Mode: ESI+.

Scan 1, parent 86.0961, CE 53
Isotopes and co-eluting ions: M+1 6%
HIGH (50-100%): 86.0966 [C5H12N+ (precursor)] 71.0732 | MID (15-50%): 56.0499 [C3H6N+ (loss of C2H6)] 69.0702 [C5H9+ (loss of NH3)] 57.0577 | LOW (0-15%): 58.0655 [C3H8N+ (loss of C2H4)] 75.0402 68.8997
ID: Composition C5H12N+; not identified further. Possibly formed in the source. Elutes at 8.0 min.

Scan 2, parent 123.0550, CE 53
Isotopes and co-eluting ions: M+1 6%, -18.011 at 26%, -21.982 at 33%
HIGH (50-100%): 123.0556 [C6H7N2O+ (precursor)] | MID (15-50%): 95.0607 [C5H7N2+ (loss of CO)] 78.0341 [C5H4N+ (loss of CH3NO)] | LOW (0-15%): 80.0498 [C5H6N+ (loss of HNCO)] 96.0446 [C5H6NO+ (loss of HCN)] 95.0688 96.0747 68.0497 [C4H6N+ (loss of C2HNO)] 68.0577 53.0390 [C4H5+ (loss of C2H2N2O)] 87.9465
ID: Ion C6H7N2O+, likely [M+H]+ of C6H6N2O; structure open. Elutes at 7.6 min.
Possible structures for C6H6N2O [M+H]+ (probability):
Nicotinamide, NC(=O)c1cccnc1: 0.07
2-amino-4-iminocyclohexa-2,5-dien-1-one, N=C1C=CC(=O)C(N)=C1: 0.06
Isonicotinamide, NC(=O)c1ccncc1: 0.06
4,5-dihydro-1H-pyrrolo[3,4-b]pyrrol-6-one, O=C1NCc2cc[nH]c21: 0.03
other: 0.78

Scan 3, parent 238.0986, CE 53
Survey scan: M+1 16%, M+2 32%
HIGH (50-100%): 125.0156 [C7H6Cl+ chlorobenzyl] | MID (15-50%): 238.0999 [C13H17ClNO+ (precursor)] | LOW (0-15%): 89.0388 [C7H5+] 128.0624 220.0894 116.0624 115.0545 [C9H7+] 179.0625 129.0702 [C10H9+] 207.0577 163.0312 [C10H8Cl+ (loss of C3H9NO)] 98.9998 [C5H4Cl+] 153.0702 90.0469 152.0268 [C8H7ClN+ (loss of C5H10O)] 72.9374 67.0546 [C5H7+] 165.0100 [C9H6ClO+ (loss of C4H11N)] 149.0158 [C9H6Cl+ (loss of C4H11NO)] 152.0623 154.0781 95.0494 189.0468 151.0315 [C9H8Cl+ (loss of C4H9NO)] 130.0780 70.9580 102.0468 145.0652 139.0063 141.0691
ID: [M+H]+ of Ketamine (C13H16ClNO); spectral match. CNC1(c2ccccc2Cl)CCCCC1=O. Elutes at 7.8 min.

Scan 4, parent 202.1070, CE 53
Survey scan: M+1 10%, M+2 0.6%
HIGH (50-100%): 84.0447 [C4H6NO+] 96.0446 [C5H6NO+] 144.0658 [C6H10NO3+ (loss of C3H6O)] 126.0554 [C6H8NO2+ (loss of C3H8O2)] | MID (15-50%): 138.0553 [C7H8NO2+ (loss of C2H8O2)] 70.0654 [C4H8N+] 56.0499 [C3H6N+] 98.0605 [C5H8NO+] 53.0391 [C4H5+] 69.0336 [C4H5O+] 80.0496 [C5H6N+] 81.0338 [C5H5O+] 115.0213 60.0447 [C2H6NO+] 97.0286 [C5H5O2+] | LOW (0-15%): 72.0446 [C3H6NO+] 89.0055 128.0714 [C6H10NO2+ (loss of C3H6O2)] 150.0222 55.0183 [C3H3O+] 55.0546 [C4H7+] 68.0497 [C4H6N+] 75.9707
ID: Composition C9H16NO4+; not identified further. Elutes at 7.6 min.

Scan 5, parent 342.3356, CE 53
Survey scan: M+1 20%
HIGH (50-100%): 342.3373 [C21H44NO2+ (precursor)] 283.2643 [C18H35O2+ (loss of C3H9N)] | MID (15-50%): 57.0704 [C4H9+] 129.8488 148.1415 | LOW (0-15%): 68.9985
ID: Composition C21H44NO2+; not identified further. Elutes at 7.6 min.
Possible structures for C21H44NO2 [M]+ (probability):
hexadecanoylcholine, CCCCCCCCCCCCCCCC(=O)OCC[N+](C)(C)C: 0.24
other: 0.76

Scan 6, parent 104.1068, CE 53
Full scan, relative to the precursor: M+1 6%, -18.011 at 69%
HIGH (50-100%): 104.1073 [C5H14NO+ (precursor)] | MID (15-50%): 60.0812 [C3H10N+ (loss of C2H4O)] 58.0656 [C3H8N+ (loss of C2H6O)] | LOW (0-15%): 59.0733 61.0110 91.9514 56.0500
ID: Composition C5H14NO+; not identified further. Class: Organonitrogen compounds. Elutes at 7.8 min.

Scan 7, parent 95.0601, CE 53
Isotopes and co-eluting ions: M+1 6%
HIGH (50-100%): 54.0343 [C3H4N+ (loss of C2H3N)] | LOW (0-15%): 95.0607 [C5H7N2+ (precursor)] 55.0420 62.9005
ID: Composition C5H7N2+; not identified further. Elutes at 7.4 min.

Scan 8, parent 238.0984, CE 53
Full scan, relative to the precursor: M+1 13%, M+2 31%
HIGH (50-100%): 125.0156 [C7H6Cl+ chlorobenzyl] | MID (15-50%): 238.0999 [C13H17ClNO+ (precursor)] | LOW (0-15%): 128.0623 [C10H8+•] 89.0388 [C7H5+] 220.0892 115.0545 [C9H7+] 116.0625 179.0625 129.0702 [C10H9+] 163.0312 [C10H8Cl+ (loss of C3H9NO)] 207.0577 98.9998 [C5H4Cl+] 153.0701 152.0265 [C8H7ClN+ (loss of C5H10O)] 67.0544 [C5H7+] 154.0779 165.0108 [C9H6ClO+ (loss of C4H11N)] 152.0621 90.0466 189.0473 151.0312 [C9H8Cl+ (loss of C4H9NO)] 141.0703 [C11H9+ (loss of C2H8ClNO)] 95.0494 145.0654 130.0782 72.9373 149.0156 [C9H6Cl+ (loss of C4H11NO)] 141.0105 [C7H6ClO+ (loss of C6H11N)] 155.0609 102.0467
ID: Neutral formula C13H16ClNO ([M+H]+); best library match Ketamine, SMILES CNC1(c2ccccc2Cl)CCCCC1=O. A positional isomer or stereoisomer could give the same spectrum. Elutes at 7.5 min.

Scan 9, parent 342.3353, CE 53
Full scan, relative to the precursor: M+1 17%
HIGH (50-100%): 283.2642 [C18H35O2+ (loss of C3H9N)] 57.0704 [C4H9+] 342.3359 [C21H44NO2+ (precursor)] | MID (15-50%): 87.1106 169.1131
ID: Composition C21H44NO2+; not identified further. Elutes at 7.2 min.
Possible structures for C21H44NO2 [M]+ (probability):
hexadecanoylcholine, CCCCCCCCCCCCCCCC(=O)OCC[N+](C)(C)C: 0.13
other: 0.87

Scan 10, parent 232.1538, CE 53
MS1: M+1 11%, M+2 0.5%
HIGH (50-100%): 85.0287 [C4H5O2+] | MID (15-50%): 232.1550 [C11H22NO4+ (precursor)] | LOW (0-15%): 57.0340 [C3H5O+] 60.0812 [C3H10N+] 173.0814 [C8H13O4+ (loss of C3H9N)] 84.0810 [C5H10N+] 58.0655 [C3H8N+] 144.1027 [C7H14NO2+ (loss of C4H8O2)]
ID: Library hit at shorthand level: CAR 4:0 | C11H22NO4 | [M]+. Branching and the place of the chain on the backbone are not determined. Class: acylcarnitine. Elutes at 7.6 min.

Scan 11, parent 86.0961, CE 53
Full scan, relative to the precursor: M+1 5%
HIGH (50-100%): 86.0967 [C5H12N+ (precursor)] | LOW (0-15%): 69.0702 [C5H9+ (loss of NH3)] 71.0732 56.0500 [C3H6N+ (loss of C2H6)] 58.0655 [C3H8N+ (loss of C2H4)] 57.0577
ID: Composition C5H12N+; not identified further. Elutes at 7.6 min.

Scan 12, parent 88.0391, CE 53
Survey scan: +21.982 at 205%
HIGH (50-100%): 71.0130 [C3H3O2+ (loss of NH3)] | MID (15-50%): 88.0395 [C3H6NO2+ (precursor)] | LOW (0-15%): 70.0654 58.0655 71.0494 51.0279
ID: Composition C3H6NO2+; not identified further. Elutes at 7.6 min.

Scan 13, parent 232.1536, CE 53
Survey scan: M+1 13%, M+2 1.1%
HIGH (50-100%): 85.0286 [C4H5O2+] | MID (15-50%): 232.1548 [C11H22NO4+ (precursor)] | LOW (0-15%): 57.0340 [C3H5O+] 60.0812 [C3H10N+] 173.0810 [C8H13O4+ (loss of C3H9N)] 58.0655 84.0810 110.1110
ID: Composition C11H22NO4+; not identified further. Class: Fatty Acyls. Elutes at 7.2 min.

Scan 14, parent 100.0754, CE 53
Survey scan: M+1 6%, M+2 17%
HIGH (50-100%): 60.0448 [C2H6NO+ (loss of C3H4)] | MID (15-50%): 61.0400 | LOW (0-15%): 58.0293 [C2H4NO+ (loss of C3H6)] 70.0371 59.0325 66.0900
ID: Composition C5H10NO+; not identified further. Elutes at 7.3 min.

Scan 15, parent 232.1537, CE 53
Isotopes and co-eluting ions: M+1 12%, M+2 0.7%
HIGH (50-100%): 85.0286 [C4H5O2+] 87.0326 86.0320 | LOW (0-15%): 60.0812 [C3H10N+] 57.0339 [C3H5O+] 175.0865 58.0372 84.0813 [C5H10N+] 61.0846 58.0656 85.0843 174.0844 59.0381 98.0241 184.7763 90.9588 70.9549
ID: Composition C11H22NO4+; not identified further. Class: Fatty Acyls. Elutes at 7.4 min.

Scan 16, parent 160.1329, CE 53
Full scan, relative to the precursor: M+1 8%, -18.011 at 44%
HIGH (50-100%): 102.0917 [C5H12NO+ (loss of C3H6O)] 59.0496 [C3H7O+] 84.0810 [C5H10N+ (loss of C3H8O2)] | MID (15-50%): 58.0656 [C3H8N+] | LOW (0-15%): 114.1282 [C7H16N+ (loss of CH2O2)] 142.1230 [C8H16NO+ (loss of H2O)] 91.9513 160.1346 [C8H18NO2+ (precursor)] 121.1119 137.8515 65.8839
ID: Composition C8H18NO2+; not identified further. Elutes at 7.6 min.

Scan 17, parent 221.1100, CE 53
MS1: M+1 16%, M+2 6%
HIGH (50-100%): 221.1111 [C12H17N2S+ (precursor)] | MID (15-50%): 90.0375 [C3H8NS+] 71.9905 [C2H2NS+] 105.0700 [C8H9+] | LOW (0-15%): 164.0538 [C9H10NS+ (loss of C3H7N)] 79.0544 [C6H7+] 91.9511 106.0657 [C7H8N+] 120.0815 [C8H10N+] 73.0109 [C3H5S+] 62.0064 [CH4NS+] 165.9576 153.0855 68.0237
ID: [M+H]+ of C12H16N2S: Xylazine, Cc1cccc(C)c1NC1=NCCCS1, or an isomer much like it. Class: Benzene and substituted derivatives. Elutes at 7.5 min.
Possible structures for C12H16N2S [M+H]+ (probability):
Xylazine, Cc1cccc(C)c1NC1=NCCCS1: 0.48
other: 0.52

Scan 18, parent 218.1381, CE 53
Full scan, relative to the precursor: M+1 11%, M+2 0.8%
HIGH (50-100%): 85.0286 [C4H5O2+] 87.0326 | MID (15-50%): 86.0319 57.0340 [C3H5O+] | LOW (0-15%): 60.0812 [C3H10N+] 161.0706 84.0809 [C5H10N+] 58.0655 [C3H8N+] 59.0381 58.0372 61.0844 91.9507 55.9348 85.0842 160.0688 128.9510 190.0099 171.0377 89.0385
ID: Composition C10H20NO4+; not identified further. Class: Fatty Acyls. Elutes at 7.8 min.

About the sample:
Sample origin: Rattus norvegicus
MS platform: Thermo Q Exactive Orbitrap
Treatment: fluoxetine
Time: 3 weeks treatment
Material: serum
Health: control (group housed)
Dose: 15 mg/kg/day
Sample: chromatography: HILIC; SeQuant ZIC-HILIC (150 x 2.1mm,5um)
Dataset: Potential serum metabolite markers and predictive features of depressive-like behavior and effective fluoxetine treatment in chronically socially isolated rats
